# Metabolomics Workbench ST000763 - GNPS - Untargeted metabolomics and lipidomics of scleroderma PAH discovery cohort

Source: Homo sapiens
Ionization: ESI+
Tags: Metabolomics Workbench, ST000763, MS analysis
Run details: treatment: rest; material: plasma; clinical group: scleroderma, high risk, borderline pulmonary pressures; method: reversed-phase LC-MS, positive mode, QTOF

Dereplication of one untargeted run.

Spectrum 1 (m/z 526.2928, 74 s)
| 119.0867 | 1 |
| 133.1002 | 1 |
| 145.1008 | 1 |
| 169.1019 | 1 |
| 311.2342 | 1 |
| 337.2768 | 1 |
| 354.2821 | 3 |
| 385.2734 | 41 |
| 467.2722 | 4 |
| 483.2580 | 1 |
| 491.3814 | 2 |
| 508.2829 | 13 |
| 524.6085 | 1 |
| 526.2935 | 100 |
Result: [M+H]+ of LPE 22:6, C27H44NO7P (rule-based lipid annotation). The chain is known only by its carbons and double bonds.
Annotated peaks: 526.2935 = C27H45NO7P+ precursor; 508.2829 = C27H43NO6P+; 385.2734 = C25H37O3+

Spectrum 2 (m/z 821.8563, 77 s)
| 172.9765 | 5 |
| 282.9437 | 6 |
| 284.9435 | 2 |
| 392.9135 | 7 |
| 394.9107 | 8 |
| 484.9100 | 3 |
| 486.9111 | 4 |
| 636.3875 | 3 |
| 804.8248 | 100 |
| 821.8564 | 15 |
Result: No confident match or formula.

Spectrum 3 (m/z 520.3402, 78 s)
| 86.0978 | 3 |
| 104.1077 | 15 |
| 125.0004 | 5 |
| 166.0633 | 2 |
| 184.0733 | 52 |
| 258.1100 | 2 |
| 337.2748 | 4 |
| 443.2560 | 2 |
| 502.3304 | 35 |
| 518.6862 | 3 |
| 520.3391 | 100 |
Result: lysophosphatidylcholine; LPC 18:2; C26H50NO7P; [M+H]+. The chain is known only by its carbons and double bonds.
Annotated peaks: 520.3391 = C26H51NO7P+ precursor; 502.3304 = C26H49NO6P+; 443.2560 = C23H40O6P+; 337.2748 = C21H37O3+; 258.1100 = C8H21NO6P+; 184.0733 = C5H15NO4P+; 125.0004 = C2H6O4P+; 104.1077 = C5H14NO+

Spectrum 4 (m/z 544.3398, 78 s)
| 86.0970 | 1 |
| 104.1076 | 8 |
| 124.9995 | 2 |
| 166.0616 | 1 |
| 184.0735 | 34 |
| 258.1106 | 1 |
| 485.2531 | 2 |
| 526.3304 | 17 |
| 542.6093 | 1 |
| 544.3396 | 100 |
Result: lysophosphatidylcholine; LPC 20:4; C28H50NO7P; [M+H]+.
Annotated peaks: 544.3396 = C28H51NO7P+ precursor; 526.3304 = C28H49NO6P+; 184.0735 = C5H15NO4P+; 124.9995 = C2H6O4P+; 104.1076 = C5H14NO+; 86.0970 = C5H12N+

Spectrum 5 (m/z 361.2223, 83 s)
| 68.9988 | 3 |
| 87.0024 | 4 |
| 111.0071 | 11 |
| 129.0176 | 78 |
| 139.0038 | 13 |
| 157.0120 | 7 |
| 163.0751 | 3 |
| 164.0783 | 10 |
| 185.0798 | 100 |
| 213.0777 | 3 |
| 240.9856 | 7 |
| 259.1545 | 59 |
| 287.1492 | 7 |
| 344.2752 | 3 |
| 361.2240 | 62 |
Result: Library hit: Tributyl citrate; C18H32O7; [M+H]+; CCCCOC(=O)CC(O)(CC(=O)OCCCC)C(=O)OCCCC.
Annotated peaks: 361.2240 = C18H33O7+ precursor; 259.1545 = C13H23O5+; 129.0176 = C5H5O4+; 111.0071 = C5H3O3+

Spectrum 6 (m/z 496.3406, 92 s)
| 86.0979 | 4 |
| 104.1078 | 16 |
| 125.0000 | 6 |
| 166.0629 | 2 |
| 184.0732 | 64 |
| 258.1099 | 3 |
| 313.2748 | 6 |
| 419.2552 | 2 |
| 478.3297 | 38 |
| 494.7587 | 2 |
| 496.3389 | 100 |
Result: Fragments are those of a lysophosphatidylcholine. Mass fits LPC 16:0, C24H50NO7P, as [M+H]+.
Annotated peaks: 496.3389 = C24H51NO7P+ precursor; 478.3297 = C24H49NO6P+; 313.2748 = C19H37O3+; 258.1099 = C8H21NO6P+; 184.0732 = C5H15NO4P+; 125.0000 = C2H6O4P+; 104.1078 = C5H14NO+

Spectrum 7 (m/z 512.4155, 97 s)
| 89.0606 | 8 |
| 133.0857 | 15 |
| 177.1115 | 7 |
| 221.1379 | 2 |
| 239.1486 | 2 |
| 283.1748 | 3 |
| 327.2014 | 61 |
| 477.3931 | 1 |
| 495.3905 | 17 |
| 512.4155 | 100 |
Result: Likely formula C26H54O8 ([M+NH4]+, ion C26H58NO8+). Likely class: Organooxygen compounds.
Annotated peaks: 512.4155 = C26H58NO8+ precursor; 495.3905 = C26H55O8+; 327.2014 = C14H31O8+; 283.1748 = C12H27O7+; 177.1115 = C8H17O4+; 133.0857 = C6H13O3+; 89.0606 = C4H9O2+
Candidates for C26H54O8 [M+NH4]+, with the chance of each: Dodecylheptaglycol, CCCCCCCCCCCCOCCOCCOCCOCCOCCOCCOCCO, p=18%; CCCCCCCCCCC(C)OCCOCCOCCOCCOCCOCCOCCO (in silico), p=7%; CCCCCCCC(CCCC)OCCOCCOCCOCCOCCOCCOCCO, p=6%; something else, p=69%

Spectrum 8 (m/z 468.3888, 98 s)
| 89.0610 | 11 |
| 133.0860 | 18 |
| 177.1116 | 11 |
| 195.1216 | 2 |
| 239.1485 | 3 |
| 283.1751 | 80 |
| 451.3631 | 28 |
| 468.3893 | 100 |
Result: Likely formula C24H50O7 ([M+NH4]+, ion C24H54NO7+). Likely class: Organooxygen compounds.
Annotated peaks: 468.3893 = C24H54NO7+ precursor; 451.3631 = C24H51O7+; 283.1751 = C12H27O7+
Candidates for C24H50O7 [M+NH4]+, with the chance of each: Hexaethylene glycol monododecyl ether, CCCCCCCCCCCCOCCOCCOCCOCCOCCOCCO, p=45%; CCCCCCCCCCC(C)OCCOCCOCCOCCOCCOCCO (in silico), p=4%; CCCCCCCC(CCCC)OCCOCCOCCOCCOCCOCCO, p=3%; something else, p=48%

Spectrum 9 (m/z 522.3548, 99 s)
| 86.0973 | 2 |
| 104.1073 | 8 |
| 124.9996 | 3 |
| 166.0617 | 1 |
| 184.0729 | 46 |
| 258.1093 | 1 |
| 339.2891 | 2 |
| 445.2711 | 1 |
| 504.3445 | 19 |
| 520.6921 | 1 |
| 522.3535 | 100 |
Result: LPC 18:1, C26H52NO7P, [M+H]+; lysophosphatidylcholine by its class-specific fragments. The chain is known only by its carbons and double bonds.
Annotated peaks: 522.3535 = C26H53NO7P+ precursor; 504.3445 = C26H51NO6P+; 339.2891 = C21H39O3+; 184.0729 = C5H15NO4P+; 124.9996 = C2H6O4P+; 104.1073 = C5H14NO+

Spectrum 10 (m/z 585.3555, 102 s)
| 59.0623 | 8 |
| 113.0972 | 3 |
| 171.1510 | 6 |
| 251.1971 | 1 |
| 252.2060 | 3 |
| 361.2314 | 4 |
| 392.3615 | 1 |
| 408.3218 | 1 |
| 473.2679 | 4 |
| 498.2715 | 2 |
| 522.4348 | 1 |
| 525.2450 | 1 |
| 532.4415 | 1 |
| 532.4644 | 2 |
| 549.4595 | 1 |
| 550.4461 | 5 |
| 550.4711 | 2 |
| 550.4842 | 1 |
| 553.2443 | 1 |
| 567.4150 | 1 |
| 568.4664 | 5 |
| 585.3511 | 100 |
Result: No confident match or formula.

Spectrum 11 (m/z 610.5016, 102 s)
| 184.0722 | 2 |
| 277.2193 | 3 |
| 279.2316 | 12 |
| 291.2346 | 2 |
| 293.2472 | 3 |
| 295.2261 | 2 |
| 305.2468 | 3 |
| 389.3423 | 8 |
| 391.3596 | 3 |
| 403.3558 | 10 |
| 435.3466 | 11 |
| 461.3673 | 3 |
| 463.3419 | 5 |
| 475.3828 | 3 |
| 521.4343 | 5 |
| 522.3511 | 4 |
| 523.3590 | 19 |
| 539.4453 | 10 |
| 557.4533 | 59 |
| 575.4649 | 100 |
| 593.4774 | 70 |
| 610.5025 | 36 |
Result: Likely formula C36H64O6 ([M+NH4]+, ion C36H68NO6+).
Annotated peaks: 610.5025 = C36H68NO6+ precursor; 593.4774 = C36H65O6+; 575.4649 = C36H63O5+; 539.4453 = C36H59O3+; 521.4343 = C36H57O2+; 435.3466 = C27H47O4+; 403.3558 = C27H47O2+; 389.3423 = C26H45O2+; 279.2316 = C18H31O2+

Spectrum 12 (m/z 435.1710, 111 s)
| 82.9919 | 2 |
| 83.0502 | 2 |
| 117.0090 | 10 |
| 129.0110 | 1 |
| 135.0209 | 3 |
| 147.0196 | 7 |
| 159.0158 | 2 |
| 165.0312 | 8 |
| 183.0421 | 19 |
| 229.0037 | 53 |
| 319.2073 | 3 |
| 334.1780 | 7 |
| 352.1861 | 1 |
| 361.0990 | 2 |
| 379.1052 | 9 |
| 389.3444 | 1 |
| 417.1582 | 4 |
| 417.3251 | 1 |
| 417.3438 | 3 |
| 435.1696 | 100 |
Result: Likely formula C19H32O7P2 ([M+H]+, ion C19H33O7P2+). Likely class: Benzene and substituted derivatives.
Annotated peaks: 435.1696 = C19H33O7P2+ precursor; 417.1582 = C19H31O6P2+; 379.1052 = C15H25O7P2+; 229.0037 = C5H11O6P2+; 165.0312 = C5H10O4P+; 135.0209 = C4H8O3P+; 83.0502 = C5H7O+
Candidates for C19H32O7P2 [M+H]+, with the chance of each: CC(C)(C)c1ccc(OP2OCC(CO)(COP(O)O)CO2)c(C(C)(C)C)c1 (in silico), p=20%; something else, p=80%

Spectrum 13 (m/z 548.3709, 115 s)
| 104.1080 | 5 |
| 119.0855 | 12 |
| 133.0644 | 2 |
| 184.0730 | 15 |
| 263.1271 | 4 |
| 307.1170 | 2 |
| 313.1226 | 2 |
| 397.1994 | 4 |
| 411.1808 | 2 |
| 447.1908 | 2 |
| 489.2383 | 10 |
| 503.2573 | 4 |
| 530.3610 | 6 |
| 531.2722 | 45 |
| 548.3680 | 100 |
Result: Fragments are those of a lysophosphatidylcholine. Mass fits LPC 20:2, C28H54NO7P, as [M+H]+.
Annotated peaks: 548.3680 = C28H55NO7P+ precursor; 530.3610 = C28H53NO6P+; 263.1271 = C15H19O4+; 184.0730 = C5H15NO4P+; 133.0644 = C9H9O+; 119.0855 = C9H11+; 104.1080 = C5H14NO+

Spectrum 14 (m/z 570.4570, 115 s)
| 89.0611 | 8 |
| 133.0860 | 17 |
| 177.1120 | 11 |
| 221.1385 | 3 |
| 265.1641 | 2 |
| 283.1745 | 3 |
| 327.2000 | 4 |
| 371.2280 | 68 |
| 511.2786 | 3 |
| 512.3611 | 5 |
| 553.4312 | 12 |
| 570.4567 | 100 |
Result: Likely formula C29H60O9 ([M+NH4]+, ion C29H64NO9+).
Annotated peaks: 570.4567 = C29H64NO9+ precursor; 553.4312 = C29H61O9+; 371.2280 = C16H35O9+; 327.2000 = C14H31O8+; 221.1385 = C10H21O5+; 177.1120 = C8H17O4+; 133.0860 = C6H13O3+
Candidates for C29H60O9 [M+NH4]+, with the chance of each: CCCCCCCCCCCC(C)OCCOCCOCCOCCOCCOCCOCCOCCO, p=23%; CCCCCCCCCCCCCOCCOCCOCCOCCOCCOCCOCCOCCO, p=6%; CCCCCCC(CCCCCC)OCCOCCOCCOCCOCCOCCOCCOCCO (in silico), p=3%; something else, p=68%

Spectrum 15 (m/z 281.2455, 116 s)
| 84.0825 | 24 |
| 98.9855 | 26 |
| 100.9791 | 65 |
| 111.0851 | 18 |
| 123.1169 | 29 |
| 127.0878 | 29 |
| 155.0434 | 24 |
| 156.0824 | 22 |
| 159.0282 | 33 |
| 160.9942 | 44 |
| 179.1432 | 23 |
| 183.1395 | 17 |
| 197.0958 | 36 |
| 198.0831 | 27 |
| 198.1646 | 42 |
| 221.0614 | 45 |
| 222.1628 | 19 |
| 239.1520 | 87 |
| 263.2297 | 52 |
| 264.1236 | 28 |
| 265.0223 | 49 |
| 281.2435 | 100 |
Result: Not annotated.

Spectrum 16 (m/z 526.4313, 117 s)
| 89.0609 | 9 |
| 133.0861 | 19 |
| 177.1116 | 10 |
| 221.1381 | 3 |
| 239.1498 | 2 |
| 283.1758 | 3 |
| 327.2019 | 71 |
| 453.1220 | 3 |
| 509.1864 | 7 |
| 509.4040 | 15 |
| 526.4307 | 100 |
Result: Likely formula C27H56O8 ([M+NH4]+, ion C27H60NO8+).
Annotated peaks: 526.4307 = C27H60NO8+ precursor; 509.4040 = C27H57O8+; 327.2019 = C14H31O8+; 283.1758 = C12H27O7+

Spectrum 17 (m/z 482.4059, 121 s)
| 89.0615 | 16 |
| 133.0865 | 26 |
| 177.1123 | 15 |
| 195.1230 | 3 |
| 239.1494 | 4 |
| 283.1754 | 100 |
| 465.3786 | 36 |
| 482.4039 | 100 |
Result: Likely formula C25H52O7 ([M+NH4]+, ion C25H56NO7+).
Annotated peaks: 482.4039 = C25H56NO7+ precursor; 465.3786 = C25H53O7+; 283.1754 = C12H27O7+; 239.1494 = C10H23O6+
Candidates for C25H52O7 [M+NH4]+, with the chance of each: CCCCCCCCCCCCCOCCOCCOCCOCCOCCOCCO, p=22%; CCCCCCCCCCCC(C)OCCOCCOCCOCCOCCOCCO (in silico), p=10%; something else, p=68%

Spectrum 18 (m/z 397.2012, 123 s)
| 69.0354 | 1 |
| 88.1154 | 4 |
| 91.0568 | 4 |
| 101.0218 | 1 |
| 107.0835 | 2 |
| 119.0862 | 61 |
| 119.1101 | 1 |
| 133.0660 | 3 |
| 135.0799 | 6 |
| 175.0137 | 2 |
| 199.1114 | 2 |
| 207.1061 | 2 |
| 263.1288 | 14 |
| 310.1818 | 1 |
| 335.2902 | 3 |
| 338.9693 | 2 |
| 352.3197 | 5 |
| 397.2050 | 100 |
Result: Unassigned.

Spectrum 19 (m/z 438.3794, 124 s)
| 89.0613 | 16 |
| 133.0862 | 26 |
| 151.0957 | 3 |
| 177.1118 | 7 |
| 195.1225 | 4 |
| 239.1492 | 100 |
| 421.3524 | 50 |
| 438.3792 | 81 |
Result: Likely formula C23H48O6 ([M+NH4]+, ion C23H52NO6+). Likely class: Organooxygen compounds.
Annotated peaks: 438.3792 = C23H52NO6+ precursor; 421.3524 = C23H49O6+; 239.1492 = C10H23O6+
Candidates for C23H48O6 [M+NH4]+, with the chance of each: 2-[2-[2-[2-(2-tridecoxyethoxy)ethoxy]ethoxy]ethoxy]ethanol, CCCCCCCCCCCCCOCCOCCOCCOCCOCCO, p=20%; CCCCCCCCCCCC(C)OCCOCCOCCOCCOCCO (in silico), p=8%; CC(C)CC(C)CCCC(C)CCOCCOCCOCCOCCOCCO, p=3%; something else, p=69%

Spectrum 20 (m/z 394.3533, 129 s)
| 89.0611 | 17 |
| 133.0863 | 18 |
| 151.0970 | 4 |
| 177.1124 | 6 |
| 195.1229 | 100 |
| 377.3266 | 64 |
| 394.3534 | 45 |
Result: Likely formula C21H44O5 ([M+NH4]+, ion C21H48NO5+).
Annotated peaks: 394.3534 = C21H48NO5+ precursor; 377.3266 = C21H45O5+; 195.1229 = C8H19O5+; 151.0970 = C6H15O4+
Candidates for C21H44O5 [M+NH4]+, with the chance of each: 2-[2-[2-(2-tridecoxyethoxy)ethoxy]ethoxy]ethanol, CCCCCCCCCCCCCOCCOCCOCCOCCO, p=26%; 2-[2-[2-[2-(11-methyldodecoxy)ethoxy]ethoxy]ethoxy]ethanol, CC(C)CCCCCCCCCCOCCOCCOCCOCCO, p=3%; something else, p=71%

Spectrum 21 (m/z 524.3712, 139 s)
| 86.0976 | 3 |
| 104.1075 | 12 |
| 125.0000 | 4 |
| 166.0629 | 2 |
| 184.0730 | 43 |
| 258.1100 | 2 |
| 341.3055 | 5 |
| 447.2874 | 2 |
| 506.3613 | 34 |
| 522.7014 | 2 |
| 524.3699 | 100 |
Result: Fragments are those of a lysophosphatidylcholine. Mass fits LPC 18:0, C26H54NO7P, as [M+H]+.
Annotated peaks: 524.3699 = C26H55NO7P+ precursor; 506.3613 = C26H53NO6P+; 447.2874 = C23H44O6P+; 341.3055 = C21H41O3+; 258.1100 = C8H21NO6P+; 184.0730 = C5H15NO4P+; 125.0000 = C2H6O4P+; 104.1075 = C5H14NO+

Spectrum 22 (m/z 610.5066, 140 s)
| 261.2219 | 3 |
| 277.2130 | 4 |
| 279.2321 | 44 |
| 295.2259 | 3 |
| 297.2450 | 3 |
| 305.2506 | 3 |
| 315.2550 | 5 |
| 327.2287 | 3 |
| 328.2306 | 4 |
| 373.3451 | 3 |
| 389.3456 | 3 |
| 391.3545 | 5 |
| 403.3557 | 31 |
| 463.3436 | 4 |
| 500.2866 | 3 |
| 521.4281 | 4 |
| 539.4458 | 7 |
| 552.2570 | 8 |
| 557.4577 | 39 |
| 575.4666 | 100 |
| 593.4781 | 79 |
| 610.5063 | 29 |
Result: Likely formula C36H64O6 ([M+NH4]+, ion C36H68NO6+).
Annotated peaks: 610.5063 = C36H68NO6+ precursor; 593.4781 = C36H65O6+; 575.4666 = C36H63O5+; 557.4577 = C36H61O4+; 539.4458 = C36H59O3+; 403.3557 = C27H47O2+; 279.2321 = C18H31O2+

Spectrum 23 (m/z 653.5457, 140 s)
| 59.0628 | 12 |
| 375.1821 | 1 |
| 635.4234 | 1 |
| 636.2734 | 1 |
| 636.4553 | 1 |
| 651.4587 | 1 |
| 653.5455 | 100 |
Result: No annotation.

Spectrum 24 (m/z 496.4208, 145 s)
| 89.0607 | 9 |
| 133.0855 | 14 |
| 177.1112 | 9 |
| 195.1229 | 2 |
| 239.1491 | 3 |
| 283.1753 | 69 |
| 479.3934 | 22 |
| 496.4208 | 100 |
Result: Likely formula C26H54O7 ([M+NH4]+, ion C26H58NO7+). Likely class: Organooxygen compounds.
Annotated peaks: 496.4208 = C26H58NO7+ precursor; 479.3934 = C26H55O7+; 283.1753 = C12H27O7+
Candidates for C26H54O7 [M+NH4]+, with the chance of each: 3,6,9,12,15,18-Hexaoxadotriacontan-1-ol, CCCCCCCCCCCCCCOCCOCCOCCOCCOCCOCCO, p=30%; CCCCCCCCCCCCC(C)OCCOCCOCCOCCOCCOCCO (in silico), p=7%; something else, p=63%

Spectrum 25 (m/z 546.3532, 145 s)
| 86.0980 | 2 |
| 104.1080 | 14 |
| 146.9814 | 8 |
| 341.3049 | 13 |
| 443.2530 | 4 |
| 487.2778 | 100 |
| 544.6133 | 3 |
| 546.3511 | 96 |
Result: LPC 18:0, C26H54NO7P, [M+Na]+ (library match). The spectrum gives chain length, not branching or attachment site.
Annotated peaks: 546.3511 = C26H54NNaO7P+ precursor; 487.2778 = C23H45NaO7P+; 443.2530 = C21H41NaO6P+; 341.3049 = C21H41O3+; 146.9814 = C2H5NaO4P+; 104.1080 = C5H14NO+
